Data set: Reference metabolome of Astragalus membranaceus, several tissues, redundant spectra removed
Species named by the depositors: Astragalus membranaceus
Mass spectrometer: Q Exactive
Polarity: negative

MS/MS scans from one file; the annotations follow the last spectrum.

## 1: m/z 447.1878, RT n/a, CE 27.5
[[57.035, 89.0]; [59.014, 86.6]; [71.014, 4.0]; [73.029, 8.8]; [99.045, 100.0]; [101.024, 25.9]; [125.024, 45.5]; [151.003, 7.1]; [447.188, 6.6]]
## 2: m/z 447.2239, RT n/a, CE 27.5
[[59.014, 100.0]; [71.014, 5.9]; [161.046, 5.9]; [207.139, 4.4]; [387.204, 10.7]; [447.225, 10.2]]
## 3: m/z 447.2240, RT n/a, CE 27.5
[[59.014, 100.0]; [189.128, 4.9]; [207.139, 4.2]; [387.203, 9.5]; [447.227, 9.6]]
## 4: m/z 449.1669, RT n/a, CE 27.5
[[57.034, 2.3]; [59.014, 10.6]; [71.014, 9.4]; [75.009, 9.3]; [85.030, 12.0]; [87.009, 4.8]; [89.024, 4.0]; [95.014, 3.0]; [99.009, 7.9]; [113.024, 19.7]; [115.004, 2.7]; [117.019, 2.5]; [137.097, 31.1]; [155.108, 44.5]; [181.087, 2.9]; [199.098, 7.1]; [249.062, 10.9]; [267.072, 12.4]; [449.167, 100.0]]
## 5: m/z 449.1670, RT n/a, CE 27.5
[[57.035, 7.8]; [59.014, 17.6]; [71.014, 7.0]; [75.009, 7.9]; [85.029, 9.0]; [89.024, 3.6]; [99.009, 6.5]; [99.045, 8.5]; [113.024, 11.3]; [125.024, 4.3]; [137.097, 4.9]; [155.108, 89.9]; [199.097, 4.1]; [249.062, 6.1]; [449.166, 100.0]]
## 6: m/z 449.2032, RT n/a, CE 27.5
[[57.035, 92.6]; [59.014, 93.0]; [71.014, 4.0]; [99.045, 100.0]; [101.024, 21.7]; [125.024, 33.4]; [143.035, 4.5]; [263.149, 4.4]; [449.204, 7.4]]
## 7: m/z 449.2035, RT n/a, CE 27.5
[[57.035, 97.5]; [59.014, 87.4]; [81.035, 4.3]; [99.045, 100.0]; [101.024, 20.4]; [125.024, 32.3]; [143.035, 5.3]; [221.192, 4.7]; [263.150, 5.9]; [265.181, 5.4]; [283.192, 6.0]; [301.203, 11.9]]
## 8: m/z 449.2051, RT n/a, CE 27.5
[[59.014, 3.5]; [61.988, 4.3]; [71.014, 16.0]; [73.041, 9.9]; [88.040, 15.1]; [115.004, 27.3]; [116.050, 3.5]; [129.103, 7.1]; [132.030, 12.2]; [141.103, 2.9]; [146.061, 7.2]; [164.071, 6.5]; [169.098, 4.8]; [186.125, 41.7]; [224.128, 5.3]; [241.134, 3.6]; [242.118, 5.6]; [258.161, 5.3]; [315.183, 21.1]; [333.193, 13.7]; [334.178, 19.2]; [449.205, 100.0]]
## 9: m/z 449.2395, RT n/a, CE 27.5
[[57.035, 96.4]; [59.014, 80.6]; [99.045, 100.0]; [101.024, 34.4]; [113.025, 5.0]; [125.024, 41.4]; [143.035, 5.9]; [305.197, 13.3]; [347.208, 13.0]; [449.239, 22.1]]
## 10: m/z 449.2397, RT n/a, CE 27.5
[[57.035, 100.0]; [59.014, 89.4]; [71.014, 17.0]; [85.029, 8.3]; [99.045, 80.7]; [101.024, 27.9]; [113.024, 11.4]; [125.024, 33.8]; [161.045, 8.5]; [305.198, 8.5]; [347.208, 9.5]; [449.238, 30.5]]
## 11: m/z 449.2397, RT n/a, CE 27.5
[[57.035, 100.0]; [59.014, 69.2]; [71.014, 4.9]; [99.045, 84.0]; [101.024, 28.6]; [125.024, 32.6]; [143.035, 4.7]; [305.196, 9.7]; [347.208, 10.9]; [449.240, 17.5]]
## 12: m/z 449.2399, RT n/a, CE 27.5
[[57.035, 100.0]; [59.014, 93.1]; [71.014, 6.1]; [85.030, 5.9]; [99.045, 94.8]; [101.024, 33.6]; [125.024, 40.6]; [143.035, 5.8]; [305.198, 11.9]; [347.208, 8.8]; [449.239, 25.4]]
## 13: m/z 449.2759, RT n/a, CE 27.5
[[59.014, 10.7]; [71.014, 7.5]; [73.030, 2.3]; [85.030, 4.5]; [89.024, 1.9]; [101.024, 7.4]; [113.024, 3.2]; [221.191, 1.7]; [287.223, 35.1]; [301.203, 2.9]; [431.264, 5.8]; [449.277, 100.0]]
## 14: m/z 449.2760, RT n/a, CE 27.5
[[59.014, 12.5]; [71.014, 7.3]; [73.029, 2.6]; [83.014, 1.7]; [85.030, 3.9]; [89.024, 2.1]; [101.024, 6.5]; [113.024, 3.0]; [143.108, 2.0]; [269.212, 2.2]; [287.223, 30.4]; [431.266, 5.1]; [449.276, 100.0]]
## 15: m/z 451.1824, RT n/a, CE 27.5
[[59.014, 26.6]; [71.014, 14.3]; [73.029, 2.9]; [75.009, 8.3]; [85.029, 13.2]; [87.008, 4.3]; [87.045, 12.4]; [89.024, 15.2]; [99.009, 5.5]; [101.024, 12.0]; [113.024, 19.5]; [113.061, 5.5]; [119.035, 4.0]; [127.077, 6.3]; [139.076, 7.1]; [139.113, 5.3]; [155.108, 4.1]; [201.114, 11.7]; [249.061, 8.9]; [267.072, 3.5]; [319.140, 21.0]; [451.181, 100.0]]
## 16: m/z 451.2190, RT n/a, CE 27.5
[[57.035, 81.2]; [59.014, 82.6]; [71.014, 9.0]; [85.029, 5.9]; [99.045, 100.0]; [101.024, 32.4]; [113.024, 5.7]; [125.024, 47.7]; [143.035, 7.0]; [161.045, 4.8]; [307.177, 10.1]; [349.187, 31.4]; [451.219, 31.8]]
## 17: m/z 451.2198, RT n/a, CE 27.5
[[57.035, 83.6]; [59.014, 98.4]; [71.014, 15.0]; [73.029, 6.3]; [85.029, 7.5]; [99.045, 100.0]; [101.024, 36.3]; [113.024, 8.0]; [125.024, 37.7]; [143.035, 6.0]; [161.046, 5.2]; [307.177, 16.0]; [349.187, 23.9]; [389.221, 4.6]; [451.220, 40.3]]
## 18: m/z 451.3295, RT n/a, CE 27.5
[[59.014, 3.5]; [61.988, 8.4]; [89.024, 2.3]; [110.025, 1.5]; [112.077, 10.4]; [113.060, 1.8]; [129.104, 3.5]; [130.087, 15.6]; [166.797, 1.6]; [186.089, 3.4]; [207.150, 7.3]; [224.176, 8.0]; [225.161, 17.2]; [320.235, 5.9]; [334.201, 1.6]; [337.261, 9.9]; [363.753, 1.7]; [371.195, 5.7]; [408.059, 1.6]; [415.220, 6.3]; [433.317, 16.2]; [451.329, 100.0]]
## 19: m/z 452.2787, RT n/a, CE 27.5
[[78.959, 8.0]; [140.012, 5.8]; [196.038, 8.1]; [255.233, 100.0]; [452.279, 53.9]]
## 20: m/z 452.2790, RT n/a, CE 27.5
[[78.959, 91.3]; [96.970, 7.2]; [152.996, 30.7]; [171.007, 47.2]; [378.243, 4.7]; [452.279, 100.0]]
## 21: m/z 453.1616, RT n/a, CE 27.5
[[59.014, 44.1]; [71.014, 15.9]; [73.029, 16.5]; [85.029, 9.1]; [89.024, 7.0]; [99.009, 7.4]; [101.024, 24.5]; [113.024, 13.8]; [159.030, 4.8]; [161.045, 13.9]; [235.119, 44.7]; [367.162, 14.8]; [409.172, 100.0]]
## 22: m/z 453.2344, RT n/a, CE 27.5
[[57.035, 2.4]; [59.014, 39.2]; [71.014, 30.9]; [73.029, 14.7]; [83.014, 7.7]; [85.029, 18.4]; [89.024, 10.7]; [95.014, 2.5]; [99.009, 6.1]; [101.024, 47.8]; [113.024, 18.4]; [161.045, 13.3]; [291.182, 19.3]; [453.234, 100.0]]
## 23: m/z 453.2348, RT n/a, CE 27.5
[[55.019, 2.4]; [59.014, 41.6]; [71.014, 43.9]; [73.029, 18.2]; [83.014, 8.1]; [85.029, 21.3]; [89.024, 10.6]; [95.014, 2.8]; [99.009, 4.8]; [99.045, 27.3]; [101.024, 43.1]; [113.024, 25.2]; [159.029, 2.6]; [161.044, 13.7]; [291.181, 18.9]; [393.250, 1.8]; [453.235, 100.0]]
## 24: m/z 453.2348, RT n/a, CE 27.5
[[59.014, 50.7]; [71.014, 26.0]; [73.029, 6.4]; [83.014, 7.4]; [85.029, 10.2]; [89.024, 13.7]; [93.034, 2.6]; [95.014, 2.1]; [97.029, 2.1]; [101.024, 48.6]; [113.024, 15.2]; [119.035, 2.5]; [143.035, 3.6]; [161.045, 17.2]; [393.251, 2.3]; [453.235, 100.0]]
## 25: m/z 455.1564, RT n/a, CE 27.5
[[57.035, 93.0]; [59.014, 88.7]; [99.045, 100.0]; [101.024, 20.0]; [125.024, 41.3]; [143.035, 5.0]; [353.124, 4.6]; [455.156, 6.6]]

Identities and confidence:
1 (447.1878): Likely formula C20H32O11 ([M-H]-, ion C20H31O11-).
Annotated peaks: m/z 57.035 C3H5O- | m/z 59.014 C2H3O2- | m/z 71.014 C3H3O2- | m/z 73.029 C3H5O2- | m/z 99.045 C5H7O2- | m/z 101.024 C4H5O3- | m/z 125.024 C6H5O3- | m/z 447.188 precursor
2 (447.2239): The ion is C21H35O10-. Class: Prenol lipids.
Annotated peaks: m/z 59.014 C2H3O2- | m/z 71.014 C3H3O2- | m/z 161.046 C6H9O5- | m/z 207.139 C13H19O2- | m/z 387.204 C19H31O8- | m/z 447.225 precursor
3 (447.2240): The ion is C21H35O10-.
Annotated peaks: m/z 59.014 C2H3O2- | m/z 189.128 C13H17O- | m/z 207.139 C13H19O2- | m/z 387.203 C19H31O8- | m/z 447.227 precursor
4 (449.1669): The ion is C19H29O12-.
Annotated peaks: m/z 57.034 C3H5O- | m/z 59.014 C2H3O2- | m/z 71.014 C3H3O2- | m/z 75.009 C2H3O3- | m/z 85.030 C4H5O2- | m/z 87.009 C3H3O3- | m/z 89.024 C3H5O3- | m/z 95.014 C5H3O2- | m/z 99.009 C4H3O3- | m/z 113.024 C5H5O3- | m/z 115.004 C4H3O4- | m/z 117.019 C4H5O4- | m/z 137.097 C9H13O- | m/z 155.108 C9H15O2- | m/z 181.087 C10H13O3- | m/z 199.098 C10H15O4- | m/z 249.062 C9H13O8- | m/z 267.072 C9H15O9- | m/z 449.167 precursor
5 (449.1670): The ion is C19H29O12-.
Annotated peaks: m/z 57.035 C3H5O- | m/z 59.014 C2H3O2- | m/z 71.014 C3H3O2- | m/z 75.009 C2H3O3- | m/z 85.029 C4H5O2- | m/z 89.024 C3H5O3- | m/z 99.009 C4H3O3- | m/z 99.045 C5H7O2- | m/z 113.024 C5H5O3- | m/z 125.024 C6H5O3- | m/z 137.097 C9H13O- | m/z 155.108 C9H15O2- | m/z 199.097 C10H15O4- | m/z 249.062 C9H13O8- | m/z 449.166 precursor
6 (449.2032): The ion is C20H33O11-.
Annotated peaks: m/z 57.035 C3H5O- | m/z 59.014 C2H3O2- | m/z 71.014 C3H3O2- | m/z 99.045 C5H7O2- | m/z 101.024 C4H5O3- | m/z 125.024 C6H5O3- | m/z 143.035 C6H7O4- | m/z 449.204 precursor
7 (449.2035): Likely formula C20H34O11 ([M-H]-, ion C20H33O11-).
Annotated peaks: m/z 57.035 C3H5O- | m/z 59.014 C2H3O2- | m/z 81.035 C5H5O- | m/z 99.045 C5H7O2- | m/z 101.024 C4H5O3- | m/z 125.024 C6H5O3- | m/z 143.035 C6H7O4- | m/z 221.192 C15H25O- | m/z 263.150 C12H23O6- | m/z 265.181 C16H25O3- | m/z 283.192 C16H27O4- | m/z 301.203 C16H29O5-
8 (449.2051): The ion is C21H29N4O7-. Class: Polypeptides.
Annotated peaks: m/z 59.014 C2H3O2- | m/z 71.014 C3H3O2- | m/z 73.041 C2H5N2O- | m/z 88.040 C3H6NO2- | m/z 115.004 C4H3O4- | m/z 116.050 C8H6N- | m/z 129.103 C6H13N2O- | m/z 132.030 C4H6NO4- | m/z 141.103 C7H13N2O- | m/z 146.061 C9H8NO- | m/z 164.071 C9H10NO2- | m/z 169.098 C8H13N2O2- | m/z 186.125 C8H16N3O2- | m/z 224.128 C10H16N4O2-• | m/z 242.118 C13H14N4O-• | m/z 258.161 C15H20N3O- | m/z 315.183 C17H23N4O2- | m/z 334.178 C17H24N3O4- | m/z 449.205 precursor
9 (449.2395): Likely formula C21H38O10 ([M-H]-, ion C21H37O10-).
Annotated peaks: m/z 57.035 C3H5O- | m/z 59.014 C2H3O2- | m/z 99.045 C5H7O2- | m/z 101.024 C4H5O3- | m/z 113.025 C5H5O3- | m/z 125.024 C6H5O3- | m/z 143.035 C6H7O4- | m/z 305.197 C15H29O6- | m/z 347.208 C17H31O7- | m/z 449.239 precursor
10 (449.2397): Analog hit: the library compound | CC12CCC(C(OC3OC(COC4OCC(O)(CO)C4O)C(O)C(O)C3O)C1)C(C)(C)O2 | [M-H]- | delta -13.9793 | +H2 -O. Likely C21H38O10, observed as [M-H]-. The scaffold is a hypothesis.
Annotated peaks: m/z 57.035 C3H5O- | m/z 59.014 C2H3O2- | m/z 71.014 C3H3O2- | m/z 85.029 C4H5O2- | m/z 99.045 C5H7O2- | m/z 101.024 C4H5O3- | m/z 113.024 C5H5O3- | m/z 161.045 C6H9O5- | m/z 449.238 precursor
11 (449.2397): Likely formula C21H38O10 ([M-H]-, ion C21H37O10-).
Annotated peaks: m/z 57.035 C3H5O- | m/z 59.014 C2H3O2- | m/z 71.014 C3H3O2- | m/z 99.045 C5H7O2- | m/z 101.024 C4H5O3- | m/z 125.024 C6H5O3- | m/z 143.035 C6H7O4- | m/z 347.208 C17H31O7- | m/z 449.240 precursor
12 (449.2399): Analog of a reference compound (CC12CCC(C(OC3OC(COC4OCC(O)(CO)C4O)C(O)C(O)C3O)C1)C(C)(C)O2); mass difference -13.9793, +H2 -O. Ion C21H37O10-, neutral C21H38O10. Treat the relationship as a lead only.
Annotated peaks: m/z 57.035 C3H5O- | m/z 59.014 C2H3O2- | m/z 71.014 C3H3O2- | m/z 85.030 C4H5O2- | m/z 99.045 C5H7O2- | m/z 101.024 C4H5O3- | m/z 449.239 precursor
13 (449.2759): Likely formula C22H42O9 ([M-H]-, ion C22H41O9-).
Annotated peaks: m/z 59.014 C2H3O2- | m/z 71.014 C3H3O2- | m/z 73.030 C3H5O2- | m/z 85.030 C4H5O2- | m/z 89.024 C3H5O3- | m/z 101.024 C4H5O3- | m/z 113.024 C5H5O3- | m/z 221.191 C15H25O- | m/z 287.223 C16H31O4- | m/z 301.203 C16H29O5- | m/z 431.264 C22H39O8- | m/z 449.277 precursor
Structure candidates for C22H42O9 [M-H]-, most likely first: O=C(O)CCCCCCCCCCCCCC(O)COC1OC(CO)C(O)C(O)C1O (in silico) 0.05 | O=C(O)CCCCCCCCC(O)CCCCCCOC1OC(CO)C(O)C(O)C1O (in silico) 0.03 | O=C(O)CCCCCCC(O)CCCCCCCCOC1OC(CO)C(O)C(O)C1O (in silico) 0.03 | O=C(O)CCCCCCCC(O)CCCCCCCOC1OC(CO)C(O)C(O)C1O (in silico) 0.03 | something else 0.86
14 (449.2760): Likely formula C22H42O9 ([M-H]-, ion C22H41O9-).
Annotated peaks: m/z 59.014 C2H3O2- | m/z 71.014 C3H3O2- | m/z 73.029 C3H5O2- | m/z 83.014 C4H3O2- | m/z 85.030 C4H5O2- | m/z 89.024 C3H5O3- | m/z 101.024 C4H5O3- | m/z 113.024 C5H5O3- | m/z 143.108 C8H15O2- | m/z 269.212 C16H29O3- | m/z 287.223 C16H31O4- | m/z 431.266 C22H39O8- | m/z 449.276 precursor
Structure candidates for C22H42O9 [M-H]-, most likely first: O=C(O)CCCCCCCCCCCCCC(O)COC1OC(CO)C(O)C(O)C1O (in silico) 0.05 | O=C(O)CCCCCCCCC(O)CCCCCCOC1OC(CO)C(O)C(O)C1O (in silico) 0.03 | O=C(O)CCCCCCC(O)CCCCCCCCOC1OC(CO)C(O)C(O)C1O (in silico) 0.03 | O=C(O)CCCCCCCC(O)CCCCCCCOC1OC(CO)C(O)C(O)C1O (in silico) 0.03 | something else 0.86
15 (451.1824): The ion is C19H31O12-.
Annotated peaks: m/z 59.014 C2H3O2- | m/z 71.014 C3H3O2- | m/z 73.029 C3H5O2- | m/z 75.009 C2H3O3- | m/z 85.029 C4H5O2- | m/z 87.008 C3H3O3- | m/z 87.045 C4H7O2- | m/z 89.024 C3H5O3- | m/z 99.009 C4H3O3- | m/z 101.024 C4H5O3- | m/z 113.024 C5H5O3- | m/z 113.061 C6H9O2- | m/z 119.035 C4H7O4- | m/z 127.077 C7H11O2- | m/z 139.076 C8H11O2- | m/z 139.113 C9H15O- | m/z 155.108 C9H15O2- | m/z 201.114 C10H17O4- | m/z 249.061 C9H13O8- | m/z 267.072 C9H15O9- | m/z 319.140 C14H23O8- | m/z 451.181 precursor
16 (451.2190): The ion is C20H35O11-. Class: Saccharolipids.
Annotated peaks: m/z 57.035 C3H5O- | m/z 59.014 C2H3O2- | m/z 71.014 C3H3O2- | m/z 85.029 C4H5O2- | m/z 99.045 C5H7O2- | m/z 101.024 C4H5O3- | m/z 113.024 C5H5O3- | m/z 125.024 C6H5O3- | m/z 143.035 C6H7O4- | m/z 161.045 C6H9O5- | m/z 307.177 C14H27O7- | m/z 349.187 C16H29O8- | m/z 451.219 precursor
17 (451.2198): The ion is C20H35O11-. Class: Saccharolipids.
Annotated peaks: m/z 57.035 C3H5O- | m/z 59.014 C2H3O2- | m/z 71.014 C3H3O2- | m/z 73.029 C3H5O2- | m/z 85.029 C4H5O2- | m/z 99.045 C5H7O2- | m/z 101.024 C4H5O3- | m/z 113.024 C5H5O3- | m/z 125.024 C6H5O3- | m/z 143.035 C6H7O4- | m/z 161.046 C6H9O5- | m/z 307.177 C14H27O7- | m/z 349.187 C16H29O8- | m/z 451.220 precursor
18 (451.3295): The ion is C24H43N4O4-.
Annotated peaks: m/z 59.014 C2H3O2- | m/z 89.024 C3H5O3- | m/z 110.025 C5H4NO2- | m/z 112.077 C6H10NO- | m/z 113.060 C6H9O2- | m/z 129.104 C6H13N2O- | m/z 130.087 C6H12NO2- | m/z 186.089 C7H12N3O3- | m/z 207.150 C12H19N2O- | m/z 225.161 C12H21N2O2- | m/z 320.235 C18H30N3O2- | m/z 337.261 C18H33N4O2- | m/z 451.329 precursor
19 (452.2787): Level 3: LPE 16:0 | C21H44NO7P | [M-H]-.
Annotated peaks: m/z 78.959 O3P- | m/z 140.012 C2H7NO4P- | m/z 196.038 C5H11NO5P- | m/z 255.233 C16H31O2- | m/z 452.279 precursor
20 (452.2790): Likely formula C21H44NO7P ([M-H]-, ion C21H43NO7P-). Class: Glycerophospholipids.
Annotated peaks: m/z 78.959 O3P- | m/z 96.970 H2O4P- | m/z 152.996 C3H6O5P- | m/z 171.007 C3H8O6P- | m/z 378.243 C18H37NO5P- | m/z 452.279 precursor
Structure candidates for C21H44NO7P [M-H]-, most likely first: GPNAE 16:0, CCCCCCCCCCCCCCCC(=O)NCCOP(=O)(O)OCC(O)CO 0.36 | CCCCCCCCCCCCCCCC(=O)C(CN)OP(=O)(O)OCC(O)CO 0.20 | something else 0.44
21 (453.1616): The ion is C18H29O13-.
Annotated peaks: m/z 59.014 C2H3O2- | m/z 71.014 C3H3O2- | m/z 73.029 C3H5O2- | m/z 85.029 C4H5O2- | m/z 89.024 C3H5O3- | m/z 99.009 C4H3O3- | m/z 101.024 C4H5O3- | m/z 113.024 C5H5O3- | m/z 159.030 C6H7O5- | m/z 161.045 C6H9O5- | m/z 235.119 C10H19O6- | m/z 367.162 C15H27O10- | m/z 409.172 C17H29O11-
22 (453.2344): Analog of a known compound (CC(C)CCC(O)CCOC1OC(CO)C(O)C(O)C1OC1OC(CO)C(O)C(O)C1O); mass difference -15.9949, -O. Ion C20H37O11-, neutral C20H38O11. Most simply one oxygen fewer (a deoxy form), position undetermined.
Annotated peaks: m/z 57.035 C3H5O- | m/z 59.014 C2H3O2- | m/z 71.014 C3H3O2- | m/z 73.029 C3H5O2- | m/z 83.014 C4H3O2- | m/z 85.029 C4H5O2- | m/z 89.024 C3H5O3- | m/z 95.014 C5H3O2- | m/z 99.009 C4H3O3- | m/z 101.024 C4H5O3- | m/z 113.024 C5H5O3- | m/z 161.045 C6H9O5- | m/z 291.182 C14H27O6- | m/z 453.234 precursor
23 (453.2348): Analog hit: a known compound | CC(C)CCC(O)CCOC1OC(CO)C(O)C(O)C1OC1OC(CO)C(O)C(O)C1O | [M-H]- | delta -15.9949 | -O. Likely C20H38O11, observed as [M-H]-. Most simply one oxygen fewer (a deoxy form), position undetermined. Treat the relationship as a lead only.
Annotated peaks: m/z 55.019 C3H3O- | m/z 59.014 C2H3O2- | m/z 71.014 C3H3O2- | m/z 73.029 C3H5O2- | m/z 83.014 C4H3O2- | m/z 85.029 C4H5O2- | m/z 89.024 C3H5O3- | m/z 95.014 C5H3O2- | m/z 99.009 C4H3O3- | m/z 101.024 C4H5O3- | m/z 113.024 C5H5O3- | m/z 159.029 C6H7O5- | m/z 453.235 precursor
24 (453.2348): Likely formula C20H38O11 ([M-H]-, ion C20H37O11-). Class: Fatty Acyls.
Annotated peaks: m/z 59.014 C2H3O2- | m/z 71.014 C3H3O2- | m/z 73.029 C3H5O2- | m/z 83.014 C4H3O2- | m/z 85.029 C4H5O2- | m/z 89.024 C3H5O3- | m/z 93.034 C6H5O- | m/z 95.014 C5H3O2- | m/z 97.029 C5H5O2- | m/z 101.024 C4H5O3- | m/z 113.024 C5H5O3- | m/z 119.035 C4H7O4- | m/z 143.035 C6H7O4- | m/z 161.045 C6H9O5- | m/z 453.235 precursor
25 (455.1564): Likely formula C21H28O11 ([M-H]-, ion C21H27O11-). Class: Saccharolipids.
Annotated peaks: m/z 57.035 C3H5O- | m/z 59.014 C2H3O2- | m/z 99.045 C5H7O2- | m/z 101.024 C4H5O3- | m/z 125.024 C6H5O3- | m/z 143.035 C6H7O4- | m/z 353.124 C17H21O8- | m/z 455.156 precursor
